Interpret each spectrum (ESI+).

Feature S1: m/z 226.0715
167.0532 11
166.0498 100 C8H8NO3+ (loss of C2H4O2)
151.0264 5
141.0545 2
138.0549 8 C7H8NO2+ (loss of C3H4O3)
123.0440 11
122.0600 9 C7H8NO+
110.0600 13 C6H8NO+
95.0491 13
Call: Level 3: C10H11NO5 | [M+H]+ | HDMBOA or isomer | COc1ccc2c(c1)OC(O)C(=O)N2OC. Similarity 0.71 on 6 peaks. RT 2.3 min.

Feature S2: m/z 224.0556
224.0556 100 precursor
196.0605 70 C9H10NO4+ (loss of CO)
181.0370 14 C8H7NO4+•
179.0578 42 C9H9NO3+•
166.0500 89 C8H8NO3+ (loss of C2H2O2)
166.0135 15 C7H4NO4+ (loss of C3H6O)
138.0551 78 C7H8NO2+ (loss of C3H2O3)
137.0473 34 C7H7NO2+•
123.0441 16 C7H7O2+
110.0602 42 C6H8NO+
Call: The ion is C10H10NO5+. RT 2.1 min.

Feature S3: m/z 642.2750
224.1169 11
210.0847 16
209.0810 100 C11H13O4+
181.0888 23 C13H11N+•
177.0545 29 C10H9O3+
153.0933 11
149.0598 33 C9H9O2+
135.0453 7
121.0662 13
93.0346 11
Call: The ion is C30H44NO14+. RT 2.3 min.

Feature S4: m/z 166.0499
166.0500 100 precursor
151.0265 3 C7H5NO3+•
141.0547 2
138.0549 3 C7H8NO2+ (loss of CO)
124.0488 1
123.0440 15 C7H7O2+ (loss of HNCO)
122.0600 12 C7H8NO+ (loss of CO2)
110.0601 5 C6H8NO+ (loss of C2O2)
95.0492 12 C6H7O+ (loss of C2HNO2)
84.9598 5
Call: C8H7NO3, [M+H]+: Coixol or an isomer (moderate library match). COc1ccc2[nH]c(=O)oc2c1. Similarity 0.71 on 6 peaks. Co-elutes with S1, which gives this ion as a fragment: possibly formed in the source. RT 2.4 min.

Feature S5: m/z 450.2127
379.0876 19
210.0847 16
209.0809 100 C11H13O4+
185.0420 9
181.0859 29 C10H13O3+
177.0548 26 C10H9O3+
166.0499 16 C8H8NO3+
153.0913 11 C9H13O2+
149.0598 31 C9H9O2+
121.0664 12
Call: C23H32NO8+; most likely C23H28O8 as [M+NH4]+. No structure assigned. RT 2.3 min.

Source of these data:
Organism or sample type: Zea mays
Acquired on: Q-Exactive
Preparation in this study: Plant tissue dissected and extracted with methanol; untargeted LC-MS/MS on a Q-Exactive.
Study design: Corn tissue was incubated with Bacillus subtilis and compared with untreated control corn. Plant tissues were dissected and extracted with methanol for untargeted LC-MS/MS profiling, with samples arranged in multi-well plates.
Sample: treatment: untreated control; material: corn plant tissue; extract: methanol
Title: Corn-Bacillus Interaction V
Repository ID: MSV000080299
